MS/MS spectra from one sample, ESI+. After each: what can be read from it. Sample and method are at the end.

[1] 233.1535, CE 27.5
55.0551 14 C4H7+ (C11H14O2 lost)
57.0708 4 C4H9+ (C11H12O2 lost)
83.0498 100 C5H7O+ (C10H14O lost)
85.0654 5 C5H9O+ (C10H12O lost)
91.0548 5 C7H7+ (C8H14O2 lost)
93.0704 6 C7H9+ (C8H12O2 lost)
105.0704 6 C8H9+ (C7H12O2 lost)
123.0806 8 C8H11O+ (C7H10O lost)
131.0856 12 C10H11+ (C5H10O2 lost)
149.0748 6
149.0961 15 C10H13O+ (C5H8O lost)
156.1020 9
177.0910 20 C11H13O2+ (C4H8 lost)
233.1535 50 precursor
What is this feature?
Composition C15H21O2+; not identified further. Estimated probability 1.00.

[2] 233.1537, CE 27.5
55.0551 13 C4H7+ (C11H14O2 lost)
83.0498 100 C5H7O+ (C10H14O lost)
123.0806 6 C8H11O+ (C7H10O lost)
131.0859 8 C10H11+ (C5H10O2 lost)
149.0962 15 C10H13O+ (C5H8O lost)
177.0913 21 C11H13O2+ (C4H8 lost)
233.1537 46 precursor
Annotation?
Composition C15H21O2+; not identified further. Estimated probability 1.00.

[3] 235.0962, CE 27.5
57.0708 8 C4H9+ (C9H6O4 lost)
81.0706 16 C6H9+ (C7H6O4 lost)
91.0547 6 C7H7+ (C6H8O4 lost)
93.0704 10 C7H9+ (C6H6O4 lost)
95.0861 28 C7H11+ (C6H4O4 lost)
105.0702 11 C8H9+ (C5H6O4 lost)
107.0860 18 C8H11+ (C5H4O4 lost)
109.1014 11
119.0859 18 C9H11+ (C4H4O4 lost)
121.1015 9 C9H13+ (C4H2O4 lost)
133.1013 16 C10H13+ (C3H2O4 lost)
147.1167 7 C11H15+ (C2O4 lost)
149.1325 15
175.0753 22 C11H11O2+ (C2H4O2 lost)
189.1639 27
217.0863 9 C13H13O3+ (H2O lost)
217.1590 9
235.0965 100 precursor
Best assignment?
Composition C13H15O4+; not identified further. Estimated probability 0.97.

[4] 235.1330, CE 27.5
69.0717 18
81.0717 15
91.0560 24
93.0715 20
105.0704 43 C8H9+ (C6H10O3 lost)
107.0860 15 C8H11+ (C6H8O3 lost)
119.0859 57 C9H11+ (C5H8O3 lost)
121.0651 23 C8H9O+ (C6H10O2 lost)
133.0650 15 C9H9O+ (C5H10O2 lost)
147.0805 36 C10H11O+ (C4H8O2 lost)
147.1170 27 C11H15+ (C3H4O3 lost)
161.1326 22 C12H17+ (C2H2O3 lost)
171.1170 21 C13H15+ (CH2O2 + H2O lost)
175.1120 26 C12H15O+ (C2H4O2 lost)
189.1276 49 C13H17O+ (CH2O2 lost)
199.1119 15 C14H15O+ (2 H2O lost)
217.1226 100 C14H17O2+ (H2O lost)
235.1326 47 precursor
What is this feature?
C14H19O3+; most likely C14H18O3 as [M+H]+. No structure assigned. Estimated probability 0.92.
Ranked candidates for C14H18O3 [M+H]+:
- CC1(C)CC2CC(C=O)=C3COC(=O)CC32C1 (0.10)
- CC1=C2CCC3C(C)(C)OC(=O)C23CCC1=O (0.03)
- something else (0.87)

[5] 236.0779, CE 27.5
56.9655 5
57.0707 5
70.0658 5
118.0866 8
121.0397 7 C6H5N2O+ (C3H5N3O2 lost)
127.0392 6 C6H7O3+ (C3H3N5 lost)
148.0504 6 C7H6N3O+ (C2H4N2O2 lost)
163.0617 8 C7H7N4O+ (C2H3NO2 lost)
165.0647 7
173.0464 8 C8H5N4O+ (CH5NO2 lost)
180.0516 8 C6H6N5O2+ (C3H4O lost)
190.0726 18 C8H8N5O+ (CH2O2 lost)
191.0568 5 C8H7N4O2+ (CH3NO lost)
193.0596 82 C7H7N5O2+•
194.0672 10 C7H8N5O2+ (C2H2O lost)
201.0406 14 C9H5N4O2+ (H2O + NH3 lost)
218.0673 44 C9H8N5O2+ (H2O lost)
236.0777 100 precursor
What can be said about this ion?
C9H10N5O3+; most likely C9H9N5O3 as [M+H]+. No structure assigned. Likely class: Pteridines and derivatives. Estimated probability 0.92.
Ranked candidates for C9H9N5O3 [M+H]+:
- 2-amino-6-(1-hydroxy-2-oxopropyl)-3H-pteridin-4-one, CC(=O)C(O)c1cnc2nc(N)[nH]c(=O)c2n1 (0.24)
- CC(O)=Cc1nc2c(=O)[nH]c(N)nc2[nH]c1=O (0.07)
- something else (0.69)

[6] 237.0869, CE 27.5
118.0654 7 C8H8N+ (C3H5NO4 lost)
120.0810 5 C8H10N+ (C3H3NO4 lost)
128.0497 5 C9H6N+ (C2H7NO4 lost)
130.0653 10 C9H8N+ (C2H5NO4 lost)
136.0757 6 C8H10NO+ (C3H3NO3 lost)
146.0601 100 C9H8NO+ (C2H5NO3 lost)
148.0394 9 C8H6NO2+ (C3H7NO2 lost)
157.0761 10 C10H9N2+ (CH4O4 lost)
166.0863 4 C9H12NO2+ (C2HNO2 lost)
174.0551 11 C10H8NO2+ (CH5NO2 lost)
191.0816 11 C10H11N2O2+ (CH2O2 lost)
203.0816 8
220.0607 4 C11H10NO4+ (NH3 lost)
237.0873 8 precursor
Which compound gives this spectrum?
C11H13N2O4+; most likely C11H12N2O4 as [M+H]+. No structure assigned. Estimated probability 0.95.
Ranked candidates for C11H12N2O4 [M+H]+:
- O=C(O)C1CC2(OO)c3ccccc3NC2N1 (0.22)
- NC(CC12OOC1Nc1ccccc12)C(=O)O (0.11)
- Formylkynurenine, NC(CC(=O)c1ccccc1NC=O)C(=O)O (0.08)
- O=C(O)C1CC2c3ccccc3N(O)C2(O)N1 (0.07)
- 2-amino-3-[(3S)-3-hydroperoxyindol-3-yl]propanoic acid, NC(CC1(OO)C=Nc2ccccc21)C(=O)O (0.06)
- something else (0.46)

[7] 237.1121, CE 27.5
57.0344 8 C3H5O+ (C10H12O3 lost)
81.0706 5 C6H9+ (C7H8O4 lost)
91.0548 8 C7H7+ (C6H10O4 lost)
93.0705 6 C7H9+ (C6H8O4 lost)
102.0468 5
103.0547 31 C8H7+ (C5H10O4 lost)
105.0704 10 C8H9+ (C5H8O4 lost)
107.0859 5 C8H11+ (C5H6O4 lost)
119.0496 5 C8H7O+ (C5H10O3 lost)
130.0415 14 C9H6O+•
131.0493 88 C9H7O+ (C4H10O3 lost)
133.0651 6 C9H9O+ (C4H8O3 lost)
147.0441 17 C9H7O2+ (C4H10O2 lost)
148.0520 100 C9H8O2+•
151.1118 7 C10H15O+ (C3H2O3 lost)
161.0599 17 C10H9O2+ (C3H8O2 lost)
162.0677 10 C10H10O2+•
163.0755 66 C10H11O2+ (C3H6O2 lost)
Annotation?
Composition C13H17O4+; not identified further. Estimated probability 1.00.

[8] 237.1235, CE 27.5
103.0547 5 C8H7+ (C4H10N2O3 lost)
120.0811 100 C8H10N+ (C4H7NO3 lost)
237.1240 4 precursor
Best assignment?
C12H17N2O3+; most likely C12H16N2O3 as [M+H]+. No structure assigned. Estimated probability 0.97.
Ranked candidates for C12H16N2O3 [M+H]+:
- 2-(ethylcarbamoylamino)-3-phenylpropanoic acid, CCNC(=O)NC(Cc1ccccc1)C(=O)O (0.14)
- Ala-phe, CC(N)C(=O)NC(Cc1ccccc1)C(=O)O (0.11)
- beta-Ala-Phe, NCCC(=O)NC(Cc1ccccc1)C(=O)O (0.05)
- something else (0.70)

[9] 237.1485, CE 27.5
55.0551 23 C4H7+ (C10H14O3 lost)
67.0550 34 C5H7+ (C9H14O3 lost)
79.0549 36 C6H7+ (C8H14O3 lost)
81.0705 66 C6H9+ (C8H12O3 lost)
85.0654 39 C5H9O+ (C9H12O2 lost)
91.0548 46 C7H7+ (C7H14O3 lost)
93.0704 100 C7H9+ (C7H12O3 lost)
95.0861 29 C7H11+ (C7H10O3 lost)
105.0702 32 C8H9+ (C6H12O3 lost)
107.0859 28 C8H11+ (C6H10O3 lost)
119.0857 22 C9H11+ (C5H10O3 lost)
123.1170 23 C9H15+ (C5H6O3 lost)
131.0856 29 C10H11+ (C4H10O3 lost)
133.1013 27 C10H13+ (C4H8O3 lost)
173.1327 24 C13H17+ (CH2O2 + H2O lost)
219.1385 20 C14H19O2+ (H2O lost)
219.1741 24
237.1484 31 precursor
Annotation?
Composition C14H21O3+; not identified further. Estimated probability 1.00.

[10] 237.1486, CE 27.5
67.0551 50 C5H7+ (C9H14O3 lost)
71.0500 100 C4H7O+ (C10H14O2 lost)
79.0550 63 C6H7+ (C8H14O3 lost)
81.0706 88 C6H9+ (C8H12O3 lost)
91.0549 72 C7H7+ (C7H14O3 lost)
93.0705 91 C7H9+ (C7H12O3 lost)
95.0862 53 C7H11+ (C7H10O3 lost)
105.0704 63 C8H9+ (C6H12O3 lost)
107.0860 56 C8H11+ (C6H10O3 lost)
119.0859 45 C9H11+ (C5H10O3 lost)
121.1015 39 C9H13+ (C5H8O3 lost)
131.0858 65 C10H11+ (C4H10O3 lost)
133.1014 56 C10H13+ (C4H8O3 lost)
145.1014 39 C11H13+ (C3H8O3 lost)
159.1172 50 C12H15+ (C2H6O3 lost)
219.1385 56 C14H19O2+ (H2O lost)
219.1741 39
237.1482 83 precursor
Best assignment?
Composition C14H21O3+; not identified further. Estimated probability 1.00.

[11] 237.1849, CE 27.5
71.0500 15 C4H7O+ (C11H18O lost)
79.0550 16 C6H7+ (C9H18O2 lost)
81.0706 62 C6H9+ (C9H16O2 lost)
93.0704 17 C7H9+ (C8H16O2 lost)
95.0862 14 C7H11+ (C8H14O2 lost)
97.0290 100 C5H5O2+ (C10H20 lost)
99.0810 30 C6H11O+ (C9H14O lost)
105.0340 27 C7H5O+ (C8H20O lost)
105.0702 16 C8H9+ (C7H16O2 lost)
107.0859 19 C8H11+ (C7H14O2 lost)
109.0652 14 C7H9O+ (C8H16O lost)
109.1016 22 C8H13+ (C7H12O2 lost)
127.0758 15 C7H11O2+ (C8H14 lost)
127.1119 12 C8H15O+ (C7H10O lost)
133.1013 26 C10H13+ (C5H12O2 lost)
151.1120 21 C10H15O+ (C5H10O lost)
219.1743 16 C15H23O+ (H2O lost)
237.1854 13 precursor
Best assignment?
Composition C15H25O2+; not identified further. Estimated probability 1.00.

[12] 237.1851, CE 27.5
67.0551 24 C5H7+ (C10H18O2 lost)
71.0499 30 C4H7O+ (C11H18O lost)
79.0549 20 C6H7+ (C9H18O2 lost)
81.0706 100 C6H9+ (C9H16O2 lost)
91.0549 24 C7H7+ (C8H18O2 lost)
93.0705 98 C7H9+ (C8H16O2 lost)
95.0861 40 C7H11+ (C8H14O2 lost)
105.0704 37 C8H9+ (C7H16O2 lost)
107.0859 34 C8H11+ (C7H14O2 lost)
109.1016 25 C8H13+ (C7H12O2 lost)
119.0859 27 C9H11+ (C6H14O2 lost)
121.1015 21 C9H13+ (C6H12O2 lost)
123.1172 41 C9H15+ (C6H10O2 lost)
133.1013 57 C10H13+ (C5H12O2 lost)
151.1119 42 C10H15O+ (C5H10O lost)
201.1644 20 C15H21+ (2 H2O lost)
219.1746 48 C15H23O+ (H2O lost)
237.1852 43 precursor
Which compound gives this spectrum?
Composition C15H25O2+; not identified further. Estimated probability 1.00.

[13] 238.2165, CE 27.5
67.0550 18 C5H7+ (C10H21NO lost)
69.0707 14 C5H9+ (C10H19NO lost)
81.0706 94 C6H9+ (C9H19NO lost)
91.0548 11 C7H7+ (C8H21NO lost)
93.0704 19 C7H9+ (C8H19NO lost)
95.0861 100 C7H11+ (C8H17NO lost)
105.0703 28 C8H9+ (C7H19NO lost)
107.0859 37 C8H11+ (C7H17NO lost)
109.1016 42 C8H13+ (C7H15NO lost)
119.0858 39 C9H11+ (C6H17NO lost)
121.1014 14 C9H13+ (C6H15NO lost)
123.1171 21 C9H15+ (C6H13NO lost)
133.1013 27
135.1170 11 C10H15+ (C5H13NO lost)
147.1169 43
203.1796 63 C15H23+ (H2O + NH3 lost)
221.1899 15 C15H25O+ (NH3 lost)
238.2165 57 precursor
Which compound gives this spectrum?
Composition C15H28NO+; not identified further. Likely class: Prenol lipids. Estimated probability 1.00.

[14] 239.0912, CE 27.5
67.0550 4 C5H7+ (C7H8O5 lost)
71.0499 9 C4H7O+ (C8H8O4 lost)
81.0705 5 C6H9+ (C6H6O5 lost)
85.0291 11 C4H5O2+ (C8H10O3 lost)
91.0547 14 C7H7+ (C5H8O5 lost)
95.0496 5 C6H7O+ (C6H8O4 lost)
95.0861 6 C7H11+ (C5H4O5 lost)
119.0858 11 C9H11+ (C3H4O5 lost)
129.0701 5 C10H9+ (C2H6O5 lost)
147.0441 82 C9H7O2+ (C3H8O3 lost)
147.0804 32 C10H11O+ (C2H4O4 lost)
151.0390 8 C8H7O3+ (C4H8O2 lost)
165.0549 5 C9H9O3+ (C3H6O2 lost)
175.0754 60 C11H11O2+ (CH2O2 + H2O lost)
193.0863 6 C11H13O3+ (CH2O2 lost)
203.0702 53 C12H11O3+ (2 H2O lost)
221.0809 100 C12H13O4+ (H2O lost)
239.0912 92 precursor
What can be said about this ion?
C12H15O5+; most likely C12H14O5 as [M+H]+. No structure assigned. Estimated probability 0.90.

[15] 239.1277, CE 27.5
67.0550 18 C5H7+ (C8H12O4 lost)
81.0706 31 C6H9+ (C7H10O4 lost)
91.0547 19 C7H7+ (C6H12O4 lost)
93.0704 24 C7H9+ (C6H10O4 lost)
95.0861 37 C7H11+ (C6H8O4 lost)
105.0703 36 C8H9+ (C5H10O4 lost)
107.0860 23 C8H11+ (C5H8O4 lost)
109.1015 17 C8H13+ (C5H6O4 lost)
119.0858 100 C9H11+ (C4H8O4 lost)
121.1014 21 C9H13+ (C4H6O4 lost)
133.1013 79 C10H13+ (C3H6O4 lost)
147.0804 39 C10H11O+ (C3H8O3 lost)
161.0962 27 C11H13O+ (C2H6O3 lost)
165.0911 34 C10H13O2+ (C3H6O2 lost)
179.1067 17 C11H15O2+ (C2H4O2 lost)
189.0910 26 C12H13O2+ (CH6O2 lost)
203.1797 15
221.1171 18 C13H17O3+ (H2O lost)
Annotation?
Composition C13H19O4+; not identified further. Estimated probability 1.00.

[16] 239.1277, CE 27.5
67.0551 9 C5H7+ (C8H12O4 lost)
79.0549 10 C6H7+ (C7H12O4 lost)
81.0705 13 C6H9+ (C7H10O4 lost)
91.0548 20 C7H7+ (C6H12O4 lost)
93.0704 14 C7H9+ (C6H10O4 lost)
95.0861 11 C7H11+ (C6H8O4 lost)
97.0289 16 C5H5O2+ (C8H14O2 lost)
105.0703 30 C8H9+ (C5H10O4 lost)
107.0860 12 C8H11+ (C5H8O4 lost)
119.0858 100 C9H11+ (C4H8O4 lost)
133.1013 74 C10H13+ (C3H6O4 lost)
147.0804 47 C10H11O+ (C3H8O3 lost)
161.0962 32 C11H13O+ (C2H6O3 lost)
165.0913 41 C10H13O2+ (C3H6O2 lost)
179.1067 20 C11H15O2+ (C2H4O2 lost)
189.0910 27 C12H13O2+ (CH6O2 lost)
207.1018 18 C12H15O3+ (CH4O lost)
221.1170 25 C13H17O3+ (H2O lost)
What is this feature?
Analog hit: Methyl jasmonate | CCC=CCC1C(=O)CCC1CC(=O)OC | [M+H]+ | delta +13.9793 | +O -H2. Likely C13H18O4, observed as [M+H]+. The formula is firmer than the structure.

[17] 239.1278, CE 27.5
79.0549 10 C6H7+ (C7H12O4 lost)
81.0706 15 C6H9+ (C7H10O4 lost)
91.0548 19 C7H7+ (C6H12O4 lost)
93.0705 18 C7H9+ (C6H10O4 lost)
95.0860 11 C7H11+ (C6H8O4 lost)
97.0290 17 C5H5O2+ (C8H14O2 lost)
105.0703 29 C8H9+ (C5H10O4 lost)
107.0860 12 C8H11+ (C5H8O4 lost)
119.0858 100 C9H11+ (C4H8O4 lost)
123.0806 11 C8H11O+ (C5H8O3 lost)
133.1013 72 C10H13+ (C3H6O4 lost)
147.0804 44 C10H11O+ (C3H8O3 lost)
161.0963 29 C11H13O+ (C2H6O3 lost)
165.0911 37 C10H13O2+ (C3H6O2 lost)
179.1066 21 C11H15O2+ (C2H4O2 lost)
189.0911 28 C12H13O2+ (CH6O2 lost)
207.1017 16 C12H15O3+ (CH4O lost)
221.1172 22 C13H17O3+ (H2O lost)
Annotation?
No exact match. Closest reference: Methyl jasmonate, CCC=CCC1C(=O)CCC1CC(=O)OC ([M+H]+ 225.1485), shifted by +13.9793 (+O -H2). Likely C13H18O4, observed as [M+H]+. The formula is firmer than the structure.

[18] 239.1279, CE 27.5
81.0706 25 C6H9+ (C7H10O4 lost)
91.0548 21 C7H7+ (C6H12O4 lost)
93.0705 19 C7H9+ (C6H10O4 lost)
95.0862 19 C7H11+ (C6H8O4 lost)
97.0290 15 C5H5O2+ (C8H14O2 lost)
105.0704 40 C8H9+ (C5H10O4 lost)
107.0862 15 C8H11+ (C5H8O4 lost)
119.0859 100 C9H11+ (C4H8O4 lost)
133.1014 74 C10H13+ (C3H6O4 lost)
147.0806 37 C10H11O+ (C3H8O3 lost)
161.0962 28 C11H13O+ (C2H6O3 lost)
165.0912 35 C10H13O2+ (C3H6O2 lost)
169.1015 30
179.1069 19 C11H15O2+ (C2H4O2 lost)
183.1171 44
189.0911 21 C12H13O2+ (CH6O2 lost)
197.1329 30
221.1159 21
What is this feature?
Composition C13H19O4+; not identified further. Estimated probability 0.99.

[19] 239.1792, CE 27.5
95.0861 5 C7H11+ (C11H12 lost)
141.0699 5 C11H9+ (C7H14 lost)
155.0856 15 C12H11+ (C6H12 lost)
157.1013 7 C12H13+ (C6H10 lost)
168.0937 6 C13H12+•
169.1013 36 C13H13+ (C5H10 lost)
181.1012 8 C14H13+ (C4H10 lost)
182.1092 9 C14H14+•
183.1170 43 C14H15+ (C4H8 lost)
195.1170 12 C15H15+ (C3H8 lost)
196.1247 7 C15H16+•
197.1326 38 C15H17+ (C3H6 lost)
209.1325 8 C16H17+ (C2H6 lost)
210.1404 7 C16H18+•
211.1482 12 C16H19+ (C2H4 lost)
221.1326 9
224.1559 9 C17H20+•
239.1796 100 precursor
What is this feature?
Best ion formula, uncertain: C18H23+. Estimated probability 0.77.

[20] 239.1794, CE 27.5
141.0697 4 C11H9+ (C7H14 lost)
154.0776 7
155.0855 11 C12H11+ (C6H12 lost)
169.1012 100 C13H13+ (C5H10 lost)
183.1169 21 C14H15+ (C4H8 lost)
197.1324 9 C15H17+ (C3H6 lost)
239.1794 34 precursor
Annotation?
Composition C18H23+; not identified further. Estimated probability 0.98.

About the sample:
Organism listed for the study: Solidago canadensis
Acquired on: Q Exactive
Study: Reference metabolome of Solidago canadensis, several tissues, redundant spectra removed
